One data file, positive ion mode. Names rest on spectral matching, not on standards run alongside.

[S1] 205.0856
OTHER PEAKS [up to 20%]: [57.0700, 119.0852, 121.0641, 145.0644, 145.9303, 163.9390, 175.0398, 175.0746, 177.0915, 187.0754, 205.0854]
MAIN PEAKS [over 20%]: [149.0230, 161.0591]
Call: Composition C12H13O3+; not identified further. Eluted at 9.1 min.
Assigned peaks: 205.0854 precursor | 187.0754 C12H11O2+ loss of H2O | 177.0915 C11H13O2+ loss of CO | 175.0746 C11H11O2+ loss of CH2O | 161.0591 C10H9O2+ loss of C2H4O | 149.0230 C8H5O3+ loss of C4H8 | 145.0644 C10H9O+ loss of C2H4O2 | 121.0641 C8H9O+ loss of C4H4O2 | 119.0852 C9H11+ loss of C3H2O3 | 57.0700 C4H9+

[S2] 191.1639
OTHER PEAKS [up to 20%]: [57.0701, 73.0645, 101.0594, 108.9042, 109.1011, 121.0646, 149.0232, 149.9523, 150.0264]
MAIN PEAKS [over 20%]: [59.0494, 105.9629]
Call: C10H23O3+; most likely C10H22O3 as [M+H]+. No structure assigned. Class: Organooxygen compounds. Eluted at 9.1 min.
Structure candidates for C10H22O3 [M+H]+, most likely first: 0.20 1-(1-butoxypropan-2-yloxy)propan-2-ol, CCCCOCC(C)OCC(C)O | 0.04 2-(2-butoxypropoxy)propan-1-ol, CCCCOC(C)COC(C)CO | 0.76 none of these
Assigned peaks: 109.1011 C8H13+ loss of C2H10O3 | 101.0594 C5H9O2+ loss of C5H14O | 73.0645 C4H9O+ | 59.0494 C3H7O+ | 57.0701 C4H9+

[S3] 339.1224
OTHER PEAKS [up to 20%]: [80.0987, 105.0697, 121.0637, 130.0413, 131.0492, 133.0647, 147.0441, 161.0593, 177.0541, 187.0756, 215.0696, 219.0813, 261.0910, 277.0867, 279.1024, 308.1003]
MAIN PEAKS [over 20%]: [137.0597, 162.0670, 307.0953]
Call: Composition C20H19O5+; not identified further. Eluted at 9.1 min.
Assigned peaks: 307.0953 C19H15O4+ loss of CH4O | 261.0910 C18H13O2+ loss of C2H6O3 | 215.0696 C13H11O3+ | 187.0756 C12H11O2+ | 177.0541 C10H9O3+ | 162.0670 C10H10O2+• | 161.0593 C10H9O2+ | 147.0441 C9H7O2+ | 137.0597 C8H9O2+ | 133.0647 C9H9O+ | 131.0492 C9H7O+ | 121.0637 C8H9O+ | 105.0697 C8H9+

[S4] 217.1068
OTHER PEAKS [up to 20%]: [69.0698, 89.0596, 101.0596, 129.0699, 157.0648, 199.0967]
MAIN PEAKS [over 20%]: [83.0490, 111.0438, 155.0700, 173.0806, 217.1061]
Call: Composition C10H17O5+; not identified further. Eluted at 9.2 min.
Assigned peaks: 217.1061 precursor | 199.0967 C10H15O4+ loss of H2O | 173.0806 C8H13O4+ loss of C2H4O | 155.0700 C8H11O3+ loss of C2H6O2 | 111.0438 C6H7O2+ | 101.0596 C5H9O2+ | 89.0596 C4H9O2+ | 83.0490 C5H7O+ | 69.0698 C5H9+

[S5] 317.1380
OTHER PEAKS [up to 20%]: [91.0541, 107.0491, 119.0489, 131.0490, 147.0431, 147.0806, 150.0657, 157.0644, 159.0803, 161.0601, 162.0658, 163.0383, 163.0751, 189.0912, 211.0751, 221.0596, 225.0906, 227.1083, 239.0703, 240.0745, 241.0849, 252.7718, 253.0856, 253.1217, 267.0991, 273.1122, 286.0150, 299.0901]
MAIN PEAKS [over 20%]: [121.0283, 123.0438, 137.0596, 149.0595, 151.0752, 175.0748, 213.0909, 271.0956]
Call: Composition C18H21O5+; not identified further. Eluted at 9.2 min.
Assigned peaks: 273.1122 C16H17O4+ loss of C2H4O | 271.0956 C16H15O4+ loss of C2H6O | 253.1217 C17H17O2+ loss of CH2O2 + H2O | 253.0856 C16H13O3+ loss of C2H8O2 | 241.0849 C15H13O3+ loss of C3H8O2 | 239.0703 C15H11O3+ loss of C3H10O2 | 225.0906 C15H13O2+ loss of C3H8O3 | 221.0596 C15H9O2+ loss of C3H12O3 | 213.0909 C14H13O2+ | 211.0751 C14H11O2+ | 189.0912 C12H13O2+ | 175.0748 C11H11O2+ | 163.0751 C10H11O2+ | 163.0383 C9H7O3+ | 161.0601 C10H9O2+ | 159.0803 C11H11O+ | 157.0644 C11H9O+ | 151.0752 C9H11O2+ | 149.0595 C9H9O2+ | 147.0806 C10H11O+ | 147.0431 C9H7O2+ | 137.0596 C8H9O2+ | 131.0490 C9H7O+ | 123.0438 C7H7O2+ | 121.0283 C7H5O2+ | 119.0489 C8H7O+ | 107.0491 C7H7O+ | 91.0541 C7H7+

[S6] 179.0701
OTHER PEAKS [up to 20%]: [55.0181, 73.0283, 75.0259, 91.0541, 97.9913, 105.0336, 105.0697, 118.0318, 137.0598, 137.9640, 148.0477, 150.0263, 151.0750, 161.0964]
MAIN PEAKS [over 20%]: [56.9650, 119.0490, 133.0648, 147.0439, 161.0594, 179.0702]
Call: C10H10O3, [M+H]+: Coniferyl aldehyde or an isomer (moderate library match). COc1cc(C=CC=O)ccc1O. (Benzenoids / Phenols). Eluted at 9.2 min.
Assigned peaks: 179.0702 precursor | 161.0594 C10H9O2+ loss of H2O | 151.0750 C9H11O2+ loss of CO | 147.0439 C9H7O2+ loss of CH4O | 137.0598 C8H9O2+ loss of C2H2O | 133.0648 C9H9O+ loss of CH2O2 | 119.0490 C8H7O+ loss of C2H4O2 | 105.0697 C8H9+ loss of C2H2O3 | 91.0541 C7H7+ loss of C3H4O3 | 55.0181 C3H3O+

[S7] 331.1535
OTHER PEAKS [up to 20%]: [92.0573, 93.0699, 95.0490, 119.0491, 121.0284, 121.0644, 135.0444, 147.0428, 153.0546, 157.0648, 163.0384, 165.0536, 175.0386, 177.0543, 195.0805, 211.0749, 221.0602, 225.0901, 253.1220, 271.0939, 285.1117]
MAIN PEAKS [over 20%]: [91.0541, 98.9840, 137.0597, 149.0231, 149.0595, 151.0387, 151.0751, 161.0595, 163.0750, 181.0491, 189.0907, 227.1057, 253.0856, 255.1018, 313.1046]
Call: C19H23O5+; most likely C19H22O5 as [M+H]+. No structure assigned. Eluted at 9.2 min.
Assigned peaks: 285.1117 C17H17O4+ loss of C2H6O | 255.1018 C16H15O3+ loss of C3H8O2 | 253.1220 C17H17O2+ loss of C2H6O3 | 253.0856 C16H13O3+ loss of C3H10O2 | 227.1057 C15H15O2+ | 225.0901 C15H13O2+ | 211.0749 C14H11O2+ | 195.0805 C14H11O+ | 189.0907 C12H13O2+ | 181.0491 C9H9O4+ | 177.0543 C10H9O3+ | 175.0386 C10H7O3+ | 165.0536 C9H9O3+ | 163.0750 C10H11O2+ | 163.0384 C9H7O3+ | 161.0595 C10H9O2+ | 157.0648 C11H9O+ | 153.0546 C8H9O3+ | 151.0751 C9H11O2+ | 151.0387 C8H7O3+ | 149.0595 C9H9O2+ | 149.0231 C8H5O3+ | 137.0597 C8H9O2+ | 135.0444 C8H7O2+ | 121.0644 C8H9O+ | 121.0284 C7H5O2+ | 119.0491 C8H7O+ | 95.0490 C6H7O+ | 93.0699 C7H9+ | 91.0541 C7H7+

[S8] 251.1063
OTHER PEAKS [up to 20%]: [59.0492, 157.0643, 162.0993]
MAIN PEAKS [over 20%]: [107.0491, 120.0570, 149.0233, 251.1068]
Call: Composition C17H15O2+; not identified further. Eluted at 9.3 min.
Assigned peaks: 251.1068 precursor | 157.0643 C11H9O+ loss of C6H6O | 120.0570 C8H8O+• | 107.0491 C7H7O+ | 59.0492 C3H7O+

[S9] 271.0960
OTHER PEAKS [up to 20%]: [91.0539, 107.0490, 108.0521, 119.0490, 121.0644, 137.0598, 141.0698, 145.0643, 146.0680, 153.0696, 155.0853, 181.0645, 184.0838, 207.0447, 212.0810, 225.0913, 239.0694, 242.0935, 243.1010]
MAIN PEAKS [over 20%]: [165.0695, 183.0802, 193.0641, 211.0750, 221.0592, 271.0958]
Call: Composition C16H15O4+; not identified further. Class: Stilbenes. Eluted at 9.3 min.
Assigned peaks: 271.0958 precursor | 243.1010 C15H15O3+ loss of CO | 239.0694 C15H11O3+ loss of CH4O | 225.0913 C15H13O2+ loss of CH2O2 | 221.0592 C15H9O2+ loss of CH6O2 | 211.0750 C14H11O2+ loss of C2H4O2 | 193.0641 C14H9O+ loss of C2H6O3 | 183.0802 C13H11O+ loss of C3H4O3 | 181.0645 C13H9O+ loss of C3H6O3 | 165.0695 C13H9+ | 155.0853 C12H11+ | 153.0696 C12H9+ | 145.0643 C10H9O+ | 141.0698 C11H9+ | 137.0598 C8H9O2+ | 121.0644 C8H9O+ | 119.0490 C8H7O+ | 107.0490 C7H7O+ | 91.0539 C7H7+

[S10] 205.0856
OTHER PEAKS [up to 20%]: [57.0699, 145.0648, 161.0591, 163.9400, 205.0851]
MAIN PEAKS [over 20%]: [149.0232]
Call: Composition C12H13O3+; not identified further. Eluted at 9.3 min.
Assigned peaks: 205.0851 precursor | 161.0591 C10H9O2+ loss of C2H4O | 149.0232 C8H5O3+ loss of C4H8 | 145.0648 C10H9O+ loss of C2H4O2 | 57.0699 C4H9+

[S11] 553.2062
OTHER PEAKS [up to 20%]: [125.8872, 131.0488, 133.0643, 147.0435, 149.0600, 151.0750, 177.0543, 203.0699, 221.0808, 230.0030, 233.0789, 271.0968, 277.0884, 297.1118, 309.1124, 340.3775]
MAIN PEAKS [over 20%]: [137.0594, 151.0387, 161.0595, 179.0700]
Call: Composition C30H33O10+; not identified further. Eluted at 9.3 min.
Assigned peaks: 309.1124 C19H17O4+ | 297.1118 C18H17O4+ | 271.0968 C16H15O4+ | 221.0808 C12H13O4+ | 203.0699 C12H11O3+ | 179.0700 C10H11O3+ | 177.0543 C10H9O3+ | 161.0595 C10H9O2+ | 151.0750 C9H11O2+ | 151.0387 C8H7O3+ | 149.0600 C9H9O2+ | 147.0435 C9H7O2+ | 137.0594 C8H9O2+ | 133.0643 C9H9O+ | 131.0488 C9H7O+

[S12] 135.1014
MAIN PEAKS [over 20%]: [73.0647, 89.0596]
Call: Composition C6H15O3+; not identified further. Class: Organooxygen compounds. Eluted at 9.3 min.
Assigned peaks: 89.0596 C4H9O2+ loss of C2H6O | 73.0647 C4H9O+ loss of C2H6O2

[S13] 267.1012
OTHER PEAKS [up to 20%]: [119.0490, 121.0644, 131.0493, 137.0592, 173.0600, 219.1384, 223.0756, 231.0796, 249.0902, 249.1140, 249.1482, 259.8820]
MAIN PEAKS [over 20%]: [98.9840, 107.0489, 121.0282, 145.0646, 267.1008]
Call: Composition C17H15O3+; not identified further. Eluted at 9.4 min.
Assigned peaks: 267.1008 precursor | 249.0902 C17H13O2+ loss of H2O | 231.0796 C17H11O+ loss of 2 H2O | 223.0756 C15H11O2+ loss of C2H4O | 173.0600 C11H9O2+ loss of C6H6O | 145.0646 C10H9O+ | 137.0592 C8H9O2+ | 131.0493 C9H7O+ | 121.0644 C8H9O+ | 121.0282 C7H5O2+ | 119.0490 C8H7O+ | 107.0489 C7H7O+

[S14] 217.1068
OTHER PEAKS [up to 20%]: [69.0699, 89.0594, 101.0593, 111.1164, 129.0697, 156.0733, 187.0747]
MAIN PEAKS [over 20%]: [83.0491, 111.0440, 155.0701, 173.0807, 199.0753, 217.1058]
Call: Composition C10H17O5+; not identified further. Eluted at 9.4 min.
Structure candidates, most likely first: 0.13 Lactone G (AA-DEG), O=C1CCCCC(=O)OCCOCCO1 as [M+H]+ | 0.10 bis(2-hydroxyethyl) hexanedioate, O=C(CCCCC(=O)OCCO)OCCO as [M+H-H2O]+ | 0.77 none of these
Assigned peaks: 217.1058 precursor | 173.0807 C8H13O4+ loss of C2H4O | 155.0701 C8H11O3+ loss of C2H6O2 | 111.1164 C8H15+ | 111.0440 C6H7O2+ | 101.0593 C5H9O2+ | 89.0594 C4H9O2+ | 83.0491 C5H7O+ | 69.0699 C5H9+

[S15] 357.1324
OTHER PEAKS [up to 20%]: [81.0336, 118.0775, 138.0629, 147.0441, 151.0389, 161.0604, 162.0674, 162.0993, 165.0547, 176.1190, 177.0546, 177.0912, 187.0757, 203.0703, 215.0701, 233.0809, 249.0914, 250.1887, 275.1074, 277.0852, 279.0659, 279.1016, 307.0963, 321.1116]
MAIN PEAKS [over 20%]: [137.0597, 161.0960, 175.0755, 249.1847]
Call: Composition C20H21O6+; not identified further. Eluted at 9.4 min.
Structure candidates, most likely first: 0.08 Pluviatilol, COc1cc(C2OCC3C(c4ccc5c(c4)OCO5)OCC23)ccc1O as [M+H]+ | 0.04 6-hydroxypinoresinol, COc1cc(C2OCC3C2COC3(O)c2ccc(O)c(OC)c2)ccc1O as [M+H-H2O]+ | 0.04 Balanophonin, COc1cc(C2Oc3c(OC)cc(C=CC=O)cc3C2CO)ccc1O as [M+H]+ | 0.84 none of these
Assigned peaks: 321.1116 C20H17O4+ loss of 2 H2O | 307.0963 C19H15O4+ loss of CH6O2 | 279.1016 C18H15O3+ loss of C2H6O3 | 279.0659 C17H11O4+ loss of C3H10O2 | 277.0852 C18H13O3+ loss of C2H8O3 | 275.1074 C19H15O2+ loss of CH6O4 | 249.0914 C17H13O2+ | 233.0809 C13H13O4+ | 215.0701 C13H11O3+ | 203.0703 C12H11O3+ | 187.0757 C12H11O2+ | 177.0912 C11H13O2+ | 177.0546 C10H9O3+ | 175.0755 C11H11O2+ | 165.0547 C9H9O3+ | 161.0960 C11H13O+ | 161.0604 C10H9O2+ | 151.0389 C8H7O3+ | 147.0441 C9H7O2+ | 137.0597 C8H9O2+ | 81.0336 C5H5O+

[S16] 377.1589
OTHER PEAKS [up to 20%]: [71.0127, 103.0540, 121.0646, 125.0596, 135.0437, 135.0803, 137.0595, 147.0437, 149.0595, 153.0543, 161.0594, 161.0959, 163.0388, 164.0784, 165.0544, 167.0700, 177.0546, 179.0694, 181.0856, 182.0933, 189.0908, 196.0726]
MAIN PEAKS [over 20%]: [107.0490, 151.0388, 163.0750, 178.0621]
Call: Composition C20H25O7+; not identified further. Eluted at 9.4 min.
Assigned peaks: 189.0908 C12H13O2+ | 181.0856 C10H13O3+ | 179.0694 C10H11O3+ | 178.0621 C10H10O3+• | 177.0546 C10H9O3+ | 167.0700 C9H11O3+ | 165.0544 C9H9O3+ | 163.0750 C10H11O2+ | 163.0388 C9H7O3+ | 161.0959 C11H13O+ | 161.0594 C10H9O2+ | 153.0543 C8H9O3+ | 151.0388 C8H7O3+ | 149.0595 C9H9O2+ | 147.0437 C9H7O2+ | 137.0595 C8H9O2+ | 135.0803 C9H11O+ | 135.0437 C8H7O2+ | 125.0596 C7H9O2+ | 121.0646 C8H9O+ | 107.0490 C7H7O+ | 103.0540 C8H7+ | 71.0127 C3H3O2+

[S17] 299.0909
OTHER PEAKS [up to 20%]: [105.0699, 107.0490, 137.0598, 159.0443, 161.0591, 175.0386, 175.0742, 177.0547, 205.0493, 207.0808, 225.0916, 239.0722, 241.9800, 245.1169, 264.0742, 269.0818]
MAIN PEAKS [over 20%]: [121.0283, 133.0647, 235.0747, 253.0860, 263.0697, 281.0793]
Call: Composition C17H15O5+; not identified further. Eluted at 9.4 min.
Assigned peaks: 263.0697 C17H11O3+ loss of 2 H2O | 253.0860 C16H13O3+ loss of CH2O2 | 235.0747 C16H11O2+ loss of CH2O2 + H2O | 225.0916 C15H13O2+ loss of C2H2O3 | 207.0808 C15H11O+ loss of C2H4O4 | 205.0493 C11H9O4+ loss of C6H6O | 177.0547 C10H9O3+ | 175.0742 C11H11O2+ | 175.0386 C10H7O3+ | 161.0591 C10H9O2+ | 159.0443 C10H7O2+ | 137.0598 C8H9O2+ | 133.0647 C9H9O+ | 121.0283 C7H5O2+ | 107.0490 C7H7O+ | 105.0699 C8H9+

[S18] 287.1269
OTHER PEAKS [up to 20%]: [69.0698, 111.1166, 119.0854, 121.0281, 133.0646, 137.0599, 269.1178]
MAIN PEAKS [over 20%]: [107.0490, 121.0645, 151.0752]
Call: Composition C17H19O4+; not identified further. Class: Benzene and substituted derivatives. Eluted at 9.4 min.
Assigned peaks: 269.1178 C17H17O3+ loss of H2O | 151.0752 C9H11O2+ | 137.0599 C8H9O2+ | 133.0646 C9H9O+ | 121.0645 C8H9O+ | 121.0281 C7H5O2+ | 119.0854 C9H11+ | 107.0490 C7H7O+ | 69.0698 C5H9+

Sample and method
Listed for the study as a whole: Aspergillaceae sp., Meruliaceae sp.
Mass spectrometer: Q Exactive Plus
Extract: 50/50 methanol/water
Material: unwetted wood shavings
Title: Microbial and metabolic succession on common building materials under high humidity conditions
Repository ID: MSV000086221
